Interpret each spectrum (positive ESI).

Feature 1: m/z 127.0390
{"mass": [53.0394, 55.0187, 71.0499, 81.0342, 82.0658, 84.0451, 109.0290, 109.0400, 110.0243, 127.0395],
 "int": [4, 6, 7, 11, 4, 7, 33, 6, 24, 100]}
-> The ion is C6H7O3+. Confidence 1.00. It comes off at 280 s.
Fragment ions: 53.0394 C4H5+ (C2H2O3 lost) | 55.0187 C3H3O+ (C3H4O2 lost) | 71.0499 C4H7O+ (C2O2 lost) | 81.0342 C5H5O+ (CH2O2 lost) | 109.0290 C6H5O2+ (H2O lost) | 127.0395 precursor

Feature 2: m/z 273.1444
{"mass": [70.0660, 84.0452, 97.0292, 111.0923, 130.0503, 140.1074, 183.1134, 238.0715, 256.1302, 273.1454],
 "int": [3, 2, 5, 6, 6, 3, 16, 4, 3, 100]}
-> The ion is C12H21N2O5+. Confidence 0.98. It comes off at 282 s.
Fragment ions: 70.0660 C4H8N+ | 84.0452 C4H6NO+ | 97.0292 C5H5O2+ | 111.0923 C6H11N2+ | 130.0503 C5H8NO3+ | 140.1074 C8H14NO+ | 183.1134 C9H15N2O2+ (C3H6O3 lost) | 273.1454 precursor

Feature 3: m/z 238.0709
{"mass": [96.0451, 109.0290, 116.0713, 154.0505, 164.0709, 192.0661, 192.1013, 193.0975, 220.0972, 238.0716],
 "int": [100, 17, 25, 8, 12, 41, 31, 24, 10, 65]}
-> The ion is C11H12NO5+. May be an in-source fragment. Confidence 1.00. It comes off at 282 s.
Fragment ions: 96.0451 C5H6NO+ | 109.0290 C6H5O2+ | 154.0505 C7H8NO3+ (C4H4O2 lost) | 164.0709 C9H10NO2+ (C2H2O3 lost) | 192.0661 C10H10NO3+ (CH2O2 lost) | 238.0716 precursor

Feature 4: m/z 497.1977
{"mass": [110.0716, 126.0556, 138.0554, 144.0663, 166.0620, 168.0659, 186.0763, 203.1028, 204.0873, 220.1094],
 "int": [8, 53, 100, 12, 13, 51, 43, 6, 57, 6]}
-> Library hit: (NAG)(NAM)-None; C19H32N2O13; [M+H]+; CC(=O)NC1C(OC2C(CO)OC(O)C(NC(C)=O)C2OC(C)C(=O)O)OC(CO)C(O)C1O. It comes off at 284 s.
Fragment ions: 126.0556 C6H8NO2+ | 138.0554 C7H8NO2+ | 144.0663 C6H10NO3+ | 168.0659 C8H10NO3+ | 186.0763 C8H12NO4+ | 204.0873 C8H14NO5+ HexNAc oxonium

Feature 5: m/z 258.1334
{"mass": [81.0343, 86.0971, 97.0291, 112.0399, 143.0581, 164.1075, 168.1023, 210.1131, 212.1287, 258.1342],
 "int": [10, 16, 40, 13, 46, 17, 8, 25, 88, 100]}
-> The ion is C12H20NO5+. Confidence 0.99. It comes off at 285 s.
Fragment ions: 81.0343 C5H5O+ | 86.0971 C5H12N+ | 97.0291 C5H5O2+ | 112.0399 C5H6NO2+ | 164.1075 C10H14NO+ (C2H6O4 lost) | 168.1023 C9H14NO2+ (C3H6O3 lost) | 210.1131 C11H16NO3+ (CH4O2 lost) | 212.1287 C11H18NO3+ (CH2O2 lost) | 258.1342 precursor

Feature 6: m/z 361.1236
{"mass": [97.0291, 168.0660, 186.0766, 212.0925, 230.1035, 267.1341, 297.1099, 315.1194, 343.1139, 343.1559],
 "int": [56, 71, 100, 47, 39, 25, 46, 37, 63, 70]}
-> The ion is C14H21N2O9+. Confidence 0.97. It comes off at 285 s.
Fragment ions: 97.0291 C5H5O2+ | 168.0660 C8H10NO3+ | 186.0766 C8H12NO4+ | 212.0925 C10H14NO4+ | 230.1035 C10H16NO5+ | 297.1099 C13H17N2O6+ (CH2O2 + H2O lost) | 315.1194 C13H19N2O7+ (CH2O2 lost)

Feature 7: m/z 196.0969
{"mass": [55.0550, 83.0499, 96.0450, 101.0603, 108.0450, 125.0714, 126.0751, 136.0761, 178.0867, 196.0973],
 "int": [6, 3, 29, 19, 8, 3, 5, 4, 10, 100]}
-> The ion is C10H14NO3+. Confidence 0.99. It comes off at 285 s.
Fragment ions: 55.0550 C4H7+ | 83.0499 C5H7O+ | 96.0450 C5H6NO+ | 101.0603 C5H9O2+ (C5H5NO lost) | 108.0450 C6H6NO+ (C4H8O2 lost) | 136.0761 C8H10NO+ (C2H4O2 lost) | 178.0867 C10H12NO2+ (H2O lost) | 196.0973 precursor

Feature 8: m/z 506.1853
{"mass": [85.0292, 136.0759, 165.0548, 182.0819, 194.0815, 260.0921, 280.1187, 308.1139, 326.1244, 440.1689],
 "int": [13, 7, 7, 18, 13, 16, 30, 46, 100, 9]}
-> Likely formula C21H31NO13 ([M+H]+, ion C21H32NO13+). Confidence 0.98. It comes off at 286 s.
Fragment ions: 85.0292 C4H5O2+ | 136.0759 C8H10NO+ | 165.0548 C9H9O3+ | 182.0819 C9H12NO3+ | 194.0815 C10H12NO3+ | 260.0921 C14H14NO4+ | 280.1187 C14H18NO5+ | 308.1139 C15H18NO6+ | 326.1244 C15H20NO7+

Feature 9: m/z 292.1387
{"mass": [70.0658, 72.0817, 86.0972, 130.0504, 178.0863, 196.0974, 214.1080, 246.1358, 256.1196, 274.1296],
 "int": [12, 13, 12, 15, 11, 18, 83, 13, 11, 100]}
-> Likely formula C12H21NO7 ([M+H]+, ion C12H22NO7+). Confidence 0.73. It comes off at 287 s.
Fragment ions: 70.0658 C4H8N+ | 72.0817 C4H10N+ | 86.0972 C5H12N+ | 130.0504 C5H8NO3+ | 178.0863 C10H12NO2+ | 196.0974 C10H14NO3+ (C2H8O4 lost) | 214.1080 C10H16NO4+ (C2H6O3 lost) | 256.1196 C12H18NO5+ (2 H2O lost) | 274.1296 C12H20NO6+ (H2O lost)

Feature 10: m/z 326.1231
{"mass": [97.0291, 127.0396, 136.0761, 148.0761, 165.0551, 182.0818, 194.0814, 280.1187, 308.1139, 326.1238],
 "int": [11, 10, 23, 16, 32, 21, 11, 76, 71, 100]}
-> The ion is C15H20NO7+. Confidence 1.00. May be an in-source fragment of scan 8. It comes off at 288 s.
Fragment ions: 97.0291 C5H5O2+ | 127.0396 C6H7O3+ | 136.0761 C8H10NO+ | 148.0761 C9H10NO+ | 165.0551 C9H9O3+ | 182.0818 C9H12NO3+ | 194.0814 C10H12NO3+ | 280.1187 C14H18NO5+ (CH2O2 lost) | 308.1139 C15H18NO6+ (H2O lost) | 326.1238 precursor

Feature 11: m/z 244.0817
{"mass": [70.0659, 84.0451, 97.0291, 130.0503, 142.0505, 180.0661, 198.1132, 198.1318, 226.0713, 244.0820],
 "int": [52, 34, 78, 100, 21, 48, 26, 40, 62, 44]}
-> The ion is C10H14NO6+. Confidence 1.00. It comes off at 290 s.
Fragment ions: 70.0659 C4H8N+ | 84.0451 C4H6NO+ | 97.0291 C5H5O2+ | 130.0503 C5H8NO3+ | 142.0505 C6H8NO3+ | 180.0661 C9H10NO3+ (CH2O2 + H2O lost) | 226.0713 C10H12NO5+ (H2O lost) | 244.0820 precursor

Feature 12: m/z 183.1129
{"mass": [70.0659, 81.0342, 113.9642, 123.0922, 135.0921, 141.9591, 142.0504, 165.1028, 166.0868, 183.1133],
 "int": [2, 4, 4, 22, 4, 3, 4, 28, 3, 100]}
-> The ion is C9H15N2O2+. Confidence 0.97. It comes off at 291 s.
Fragment ions: 70.0659 C4H8N+ | 81.0342 C5H5O+ | 123.0922 C7H11N2+ (C2H4O2 lost) | 135.0921 C8H11N2+ (CH4O2 lost) | 165.1028 C9H13N2O+ (H2O lost) | 166.0868 C9H12NO2+ (NH3 lost) | 183.1133 precursor

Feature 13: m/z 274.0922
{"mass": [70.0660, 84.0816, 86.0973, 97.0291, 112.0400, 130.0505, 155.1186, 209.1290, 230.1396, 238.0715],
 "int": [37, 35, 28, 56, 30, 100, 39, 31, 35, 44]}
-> Best ion formula, uncertain: C11H16NO7+. Confidence 0.89. It comes off at 293 s.
Fragment ions: 70.0660 C4H8N+ | 84.0816 C5H10N+ | 86.0973 C5H12N+ | 97.0291 C5H5O2+ | 112.0400 C5H6NO2+ | 130.0505 C5H8NO3+ | 238.0715 C11H12NO5+ (2 H2O lost)

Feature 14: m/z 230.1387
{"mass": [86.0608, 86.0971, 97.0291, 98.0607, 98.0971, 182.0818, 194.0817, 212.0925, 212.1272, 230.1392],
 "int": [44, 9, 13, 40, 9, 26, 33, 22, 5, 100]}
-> The ion is C11H20NO4+. Confidence 0.98. It comes off at 294 s.
Fragment ions: 86.0608 C4H8NO+ | 86.0971 C5H12N+ | 97.0291 C5H5O2+ | 98.0607 C5H8NO+ | 98.0971 C6H12N+ | 182.0818 C9H12NO3+ (C2H8O lost) | 230.1392 precursor

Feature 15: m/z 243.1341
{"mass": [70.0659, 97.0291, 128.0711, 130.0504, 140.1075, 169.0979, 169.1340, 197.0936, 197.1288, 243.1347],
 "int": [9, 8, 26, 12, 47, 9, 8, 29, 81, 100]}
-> Likely formula C11H18N2O4 ([M+H]+, ion C11H19N2O4+). Confidence 0.86. It comes off at 294 s.
Fragment ions: 70.0659 C4H8N+ | 97.0291 C5H5O2+ | 128.0711 C6H10NO2+ | 130.0504 C5H8NO3+ | 140.1075 C8H14NO+ | 169.0979 C8H13N2O2+ (C3H6O2 lost) | 169.1340 C9H17N2O+ (C2H2O3 lost) | 197.0936 C9H13N2O3+ (C2H6O lost) | 197.1288 C10H17N2O2+ (CH2O2 lost) | 243.1347 precursor

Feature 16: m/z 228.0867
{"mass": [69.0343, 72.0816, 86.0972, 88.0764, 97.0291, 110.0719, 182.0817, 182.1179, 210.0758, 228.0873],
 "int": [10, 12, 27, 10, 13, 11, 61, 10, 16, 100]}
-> The ion is C10H14NO5+. Confidence 0.99. It comes off at 295 s.
Fragment ions: 69.0343 C4H5O+ | 72.0816 C4H10N+ | 88.0764 C4H10NO+ | 97.0291 C5H5O2+ | 182.0817 C9H12NO3+ (CH2O2 lost) | 228.0873 precursor

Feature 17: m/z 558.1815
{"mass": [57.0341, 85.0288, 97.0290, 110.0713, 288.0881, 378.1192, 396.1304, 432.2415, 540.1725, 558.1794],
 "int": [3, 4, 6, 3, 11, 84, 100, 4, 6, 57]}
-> Unassigned. It comes off at 295 s.

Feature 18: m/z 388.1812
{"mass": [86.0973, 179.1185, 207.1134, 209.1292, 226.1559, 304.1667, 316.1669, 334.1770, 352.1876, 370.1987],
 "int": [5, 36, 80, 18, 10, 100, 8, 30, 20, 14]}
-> Not annotated. It comes off at 295 s.

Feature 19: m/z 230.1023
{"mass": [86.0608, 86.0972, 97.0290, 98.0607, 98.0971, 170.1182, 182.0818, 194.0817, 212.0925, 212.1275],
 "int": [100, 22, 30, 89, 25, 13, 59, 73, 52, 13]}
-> The ion is C10H16NO5+. Confidence 1.00. It comes off at 297 s.
Fragment ions: 86.0608 C4H8NO+ | 86.0972 C5H12N+ | 97.0290 C5H5O2+ | 98.0607 C5H8NO+ | 98.0971 C6H12N+ | 182.0818 C9H12NO3+ (CH4O2 lost) | 194.0817 C10H12NO3+ (2 H2O lost) | 212.0925 C10H14NO4+ (H2O lost)

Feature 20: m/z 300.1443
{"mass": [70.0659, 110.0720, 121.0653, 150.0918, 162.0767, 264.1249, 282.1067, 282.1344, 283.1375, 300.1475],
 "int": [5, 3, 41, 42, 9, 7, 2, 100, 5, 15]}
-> Likely formula C14H21NO6 ([M+H]+, ion C14H22NO6+). Confidence 0.98. It comes off at 298 s.
Possible structures for C14H21NO6 [M+H]+ (probability): OCC1OC(O)(CNCCc2ccc(O)cc2)C(O)C1O (in silico): 0.07 | O=C(CNCCc1ccc(O)cc1)C(O)C(O)C(O)CO (in silico): 0.07 | something else: 0.86
Fragment ions: 70.0659 C4H8N+ | 121.0653 C8H9O+ | 150.0918 C9H12NO+ | 162.0767 C6H12NO4+ | 264.1249 C14H18NO4+ (2 H2O lost) | 282.1344 C14H20NO5+ (H2O lost) | 300.1475 precursor

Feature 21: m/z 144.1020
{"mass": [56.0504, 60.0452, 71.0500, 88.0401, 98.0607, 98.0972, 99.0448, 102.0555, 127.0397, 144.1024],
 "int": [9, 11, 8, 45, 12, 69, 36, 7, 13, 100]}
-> The ion is C7H14NO2+. Confidence 1.00. It comes off at 298 s.
Fragment ions: 56.0504 C3H6N+ (C4H8O2 lost) | 60.0452 C2H6NO+ (C5H8O lost) | 71.0500 C4H7O+ (C3H7NO lost) | 88.0401 C3H6NO2+ (C4H8 lost) | 98.0607 C5H8NO+ (C2H6O lost) | 98.0972 C6H12N+ (CH2O2 lost) | 99.0448 C5H7O2+ (C2H7N lost) | 102.0555 C4H8NO2+ (C3H6 lost) | 144.1024 precursor

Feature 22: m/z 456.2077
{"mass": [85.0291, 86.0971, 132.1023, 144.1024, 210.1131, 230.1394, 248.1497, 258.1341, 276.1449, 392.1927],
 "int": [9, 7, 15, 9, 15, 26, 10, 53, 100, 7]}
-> Likely formula C18H33NO12 ([M+H]+, ion C18H34NO12+). Confidence 0.98. It comes off at 300 s.
Possible structures for C18H33NO12 [M+H]+ (probability): CC(C)CC(NCC1(O)OCC(O)C(OC2OC(CO)C(O)C(O)C2O)C1O)C(=O)O: 0.23 | CC(C)CC(NCC1(O)OC(CO)C(OC2OC(CO)C(O)C(O)C2O)C1O)C(=O)O: 0.13 | something else: 0.64
Fragment ions: 85.0291 C4H5O2+ | 86.0971 C5H12N+ | 132.1023 C6H14NO2+ | 144.1024 C7H14NO2+ | 210.1131 C11H16NO3+ | 230.1394 C11H20NO4+ | 248.1497 C11H22NO5+ | 258.1341 C12H20NO5+ | 276.1449 C12H22NO6+ | 392.1927 C17H30NO9+ (CH2O2 + H2O lost)

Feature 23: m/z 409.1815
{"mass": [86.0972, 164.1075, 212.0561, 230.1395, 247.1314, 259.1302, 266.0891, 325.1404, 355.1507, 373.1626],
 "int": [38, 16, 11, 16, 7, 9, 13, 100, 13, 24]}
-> Likely formula C16H28N2O10 ([M+H]+, ion C16H29N2O10+). Confidence 0.95. It comes off at 300 s.
Possible structures for C16H28N2O10 [M+H]+ (probability): N-(1-deoxyfructos-1-yl)-isoleucyl-aspartate, CCC(C)C(NCC1(O)OCC(O)C(O)C1O)C(=O)NC(CC(=O)O)C(=O)O: 0.24 | CC(C)CC(NCC(=O)C(O)C(O)C(O)CO)C(=O)NC(CC(=O)O)C(=O)O (in silico): 0.04 | something else: 0.72
Fragment ions: 86.0972 C5H12N+ | 164.1075 C10H14NO+ | 212.0561 C9H10NO5+ | 230.1395 C11H20NO4+ | 259.1302 C11H19N2O5+ | 266.0891 C9H16NO8+ | 325.1404 C15H21N2O6+ (CH8O4 lost) | 355.1507 C16H23N2O7+ (3 H2O lost) | 373.1626 C16H25N2O8+ (2 H2O lost)

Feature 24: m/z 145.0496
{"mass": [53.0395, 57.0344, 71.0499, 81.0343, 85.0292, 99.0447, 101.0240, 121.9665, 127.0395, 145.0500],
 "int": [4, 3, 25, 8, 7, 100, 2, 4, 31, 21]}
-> The ion is C6H9O4+. Confidence 1.00. It comes off at 302 s.
Fragment ions: 53.0395 C4H5+ (C2H4O4 lost) | 71.0499 C4H7O+ (C2H2O3 lost) | 81.0343 C5H5O+ (CH2O2 + H2O lost) | 85.0292 C4H5O2+ (C2H4O2 lost) | 99.0447 C5H7O2+ (CH2O2 lost) | 127.0395 C6H7O3+ (H2O lost) | 145.0500 precursor

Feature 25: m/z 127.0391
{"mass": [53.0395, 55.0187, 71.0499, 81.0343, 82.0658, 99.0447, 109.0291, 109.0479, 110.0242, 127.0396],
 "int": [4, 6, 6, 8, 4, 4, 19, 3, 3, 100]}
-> The ion is C6H7O3+. Confidence 1.00. It comes off at 303 s.
Fragment ions: 53.0395 C4H5+ (C2H2O3 lost) | 55.0187 C3H3O+ (C3H4O2 lost) | 71.0499 C4H7O+ (C2O2 lost) | 81.0343 C5H5O+ (CH2O2 lost) | 99.0447 C5H7O2+ (CO lost) | 109.0291 C6H5O2+ (H2O lost) | 127.0396 precursor

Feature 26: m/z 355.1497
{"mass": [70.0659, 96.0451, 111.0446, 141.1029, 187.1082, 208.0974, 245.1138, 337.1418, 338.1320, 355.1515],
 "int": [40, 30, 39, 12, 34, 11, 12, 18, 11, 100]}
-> Best ion formula, uncertain: C16H23N2O7+. Confidence 0.84. It comes off at 303 s.
Fragment ions: 70.0659 C4H8N+ | 96.0451 C5H6NO+ | 111.0446 C6H7O2+ | 141.1029 C7H13N2O+ | 187.1082 C8H15N2O3+ | 208.0974 C11H14NO3+ | 245.1138 C10H17N2O5+ | 337.1418 C16H21N2O6+ (H2O lost) | 355.1515 precursor

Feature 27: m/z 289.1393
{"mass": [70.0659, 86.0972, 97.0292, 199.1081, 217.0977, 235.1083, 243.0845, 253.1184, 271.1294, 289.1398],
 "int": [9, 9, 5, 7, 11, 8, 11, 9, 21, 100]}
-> The ion is C12H21N2O6+. Confidence 0.99. It comes off at 304 s.
Fragment ions: 70.0659 C4H8N+ | 86.0972 C5H12N+ | 97.0292 C5H5O2+ | 199.1081 C9H15N2O3+ (C3H6O3 lost) | 217.0977 C12H13N2O2+ (H8O4 lost) | 235.1083 C12H15N2O3+ (3 H2O lost) | 271.1294 C12H19N2O5+ (H2O lost) | 289.1398 precursor

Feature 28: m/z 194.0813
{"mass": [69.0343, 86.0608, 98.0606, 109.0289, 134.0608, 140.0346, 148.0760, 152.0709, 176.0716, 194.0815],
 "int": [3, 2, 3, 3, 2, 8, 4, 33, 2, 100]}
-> The ion is C10H12NO3+. Confidence 1.00. It comes off at 305 s.
Fragment ions: 69.0343 C4H5O+ | 86.0608 C4H8NO+ | 98.0606 C5H8NO+ (C5H4O2 lost) | 109.0289 C6H5O2+ (C4H7NO lost) | 134.0608 C8H8NO+ (C2H4O2 lost) | 140.0346 C6H6NO3+ (C4H6 lost) | 148.0760 C9H10NO+ (CH2O2 lost) | 152.0709 C8H10NO2+ (C2H2O lost) | 176.0716 C10H10NO2+ (H2O lost) | 194.0815 precursor

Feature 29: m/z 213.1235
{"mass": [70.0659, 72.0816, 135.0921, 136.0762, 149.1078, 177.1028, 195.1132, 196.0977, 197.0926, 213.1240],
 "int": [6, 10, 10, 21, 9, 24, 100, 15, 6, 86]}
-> The ion is C10H17N2O3+. Confidence 1.00. It comes off at 305 s.
Fragment ions: 70.0659 C4H8N+ | 72.0816 C4H10N+ | 135.0921 C8H11N2+ (C2H6O3 lost) | 136.0762 C8H10NO+ (C2H7NO2 lost) | 149.1078 C9H13N2+ (CH2O2 + H2O lost) | 177.1028 C10H13N2O+ (2 H2O lost) | 195.1132 C10H15N2O2+ (H2O lost) | 196.0977 C10H14NO3+ (NH3 lost) | 197.0926 C9H13N2O3+ (CH4 lost) | 213.1240 precursor

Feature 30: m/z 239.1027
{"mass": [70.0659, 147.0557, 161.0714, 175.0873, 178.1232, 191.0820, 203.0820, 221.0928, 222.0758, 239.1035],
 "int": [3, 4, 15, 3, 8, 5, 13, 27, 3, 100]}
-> The ion is C11H15N2O4+. Confidence 0.99. It comes off at 306 s.
Fragment ions: 70.0659 C4H8N+ | 147.0557 C8H7N2O+ (C3H8O3 lost) | 161.0714 C9H9N2O+ (C2H6O3 lost) | 175.0873 C10H11N2O+ (CH2O2 + H2O lost) | 191.0820 C10H11N2O2+ (CH4O2 lost) | 203.0820 C11H11N2O2+ (2 H2O lost) | 221.0928 C11H13N2O3+ (H2O lost) | 239.1035 precursor

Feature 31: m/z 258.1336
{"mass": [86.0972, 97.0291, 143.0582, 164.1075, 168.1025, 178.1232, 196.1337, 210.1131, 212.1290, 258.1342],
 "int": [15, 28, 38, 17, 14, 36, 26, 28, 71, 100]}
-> The ion is C12H20NO5+. Confidence 1.00. It comes off at 308 s.
Fragment ions: 86.0972 C5H12N+ | 97.0291 C5H5O2+ | 164.1075 C10H14NO+ (C2H6O4 lost) | 168.1025 C9H14NO2+ (C3H6O3 lost) | 178.1232 C11H16NO+ (CH4O4 lost) | 196.1337 C11H18NO2+ (CH2O3 lost) | 210.1131 C11H16NO3+ (CH4O2 lost) | 212.1290 C11H18NO3+ (CH2O2 lost) | 258.1342 precursor

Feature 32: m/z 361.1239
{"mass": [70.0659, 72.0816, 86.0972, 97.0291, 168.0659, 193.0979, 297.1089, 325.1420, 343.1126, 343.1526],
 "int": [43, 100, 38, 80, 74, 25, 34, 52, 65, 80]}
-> The ion is C14H21N2O9+. Confidence 0.97. It comes off at 308 s.
Fragment ions: 70.0659 C4H8N+ | 72.0816 C4H10N+ | 86.0972 C5H12N+ | 97.0291 C5H5O2+ | 168.0659 C8H10NO3+ | 193.0979 C10H13N2O2+ | 297.1089 C13H17N2O6+ (CH2O2 + H2O lost)

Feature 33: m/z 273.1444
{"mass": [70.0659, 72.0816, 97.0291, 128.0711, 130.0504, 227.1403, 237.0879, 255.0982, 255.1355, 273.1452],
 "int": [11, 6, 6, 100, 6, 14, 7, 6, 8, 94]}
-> Likely formula C12H20N2O5 ([M+H]+, ion C12H21N2O5+). Confidence 0.84. It comes off at 308 s.
Fragment ions: 70.0659 C4H8N+ | 72.0816 C4H10N+ | 97.0291 C5H5O2+ | 128.0711 C6H10NO2+ | 130.0504 C5H8NO3+ | 227.1403 C11H19N2O3+ (CH2O2 lost) | 255.1355 C12H19N2O4+ (H2O lost) | 273.1452 precursor

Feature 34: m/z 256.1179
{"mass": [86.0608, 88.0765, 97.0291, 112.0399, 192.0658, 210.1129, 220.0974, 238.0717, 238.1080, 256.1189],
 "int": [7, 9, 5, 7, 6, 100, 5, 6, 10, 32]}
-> The ion is C12H18NO5+. Confidence 1.00. It comes off at 308 s.
Fragment ions: 86.0608 C4H8NO+ | 88.0765 C4H10NO+ | 97.0291 C5H5O2+ | 112.0399 C5H6NO2+ | 192.0658 C10H10NO3+ (C2H8O2 lost) | 210.1129 C11H16NO3+ (CH2O2 lost) | 220.0974 C12H14NO3+ (2 H2O lost) | 238.1080 C12H16NO4+ (H2O lost) | 256.1189 precursor

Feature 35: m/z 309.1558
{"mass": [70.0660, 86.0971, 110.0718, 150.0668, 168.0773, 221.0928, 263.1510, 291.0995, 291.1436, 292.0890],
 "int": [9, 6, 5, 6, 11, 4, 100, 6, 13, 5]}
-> No confident match or formula. It comes off at 309 s.

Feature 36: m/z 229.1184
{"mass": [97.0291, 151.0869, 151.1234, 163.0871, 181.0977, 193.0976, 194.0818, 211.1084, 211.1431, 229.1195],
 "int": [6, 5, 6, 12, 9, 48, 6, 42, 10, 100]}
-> Likely formula C10H16N2O4 ([M+H]+, ion C10H17N2O4+). Confidence 0.93. It comes off at 309 s.
Fragment ions: 97.0291 C5H5O2+ | 151.0869 C8H11N2O+ (C2H6O3 lost) | 151.1234 C9H15N2+ (CH2O4 lost) | 163.0871 C9H11N2O+ (CH6O3 lost) | 181.0977 C9H13N2O2+ (CH4O2 lost) | 193.0976 C10H13N2O2+ (2 H2O lost) | 194.0818 C10H12NO3+ (H2O + NH3 lost) | 211.1084 C10H15N2O3+ (H2O lost) | 229.1195 precursor

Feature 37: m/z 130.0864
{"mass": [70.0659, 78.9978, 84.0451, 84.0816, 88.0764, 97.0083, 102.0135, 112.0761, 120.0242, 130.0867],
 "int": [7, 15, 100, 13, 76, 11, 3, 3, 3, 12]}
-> The ion is C6H12NO2+. Confidence 1.00. It comes off at 310 s.
Fragment ions: 70.0659 C4H8N+ (C2H4O2 lost) | 84.0451 C4H6NO+ (C2H6O lost) | 84.0816 C5H10N+ (CH2O2 lost) | 88.0764 C4H10NO+ (C2H2O lost) | 130.0867 precursor

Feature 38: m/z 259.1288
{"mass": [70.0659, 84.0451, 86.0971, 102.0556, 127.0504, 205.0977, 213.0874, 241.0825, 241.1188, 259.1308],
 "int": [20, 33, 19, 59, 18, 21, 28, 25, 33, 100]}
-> Best ion formula, uncertain: C11H19N2O5+. Confidence 0.72. It comes off at 312 s.
Fragment ions: 70.0659 C4H8N+ | 84.0451 C4H6NO+ | 86.0971 C5H12N+ | 102.0556 C4H8NO2+ | 127.0504 C5H7N2O2+ | 205.0977 C11H13N2O2+ (3 H2O lost) | 213.0874 C9H13N2O4+ (C2H6O lost) | 241.1188 C11H17N2O4+ (H2O lost) | 259.1308 precursor

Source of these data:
Source given for the study: cereal vinegar sediment (food)
MS platform: Q Exactive HF-X
Method: positive mode, HSS T3, Q Exactive HF-X
Extract: 80% methanol
Material: cereal vinegar sediment
Dataset: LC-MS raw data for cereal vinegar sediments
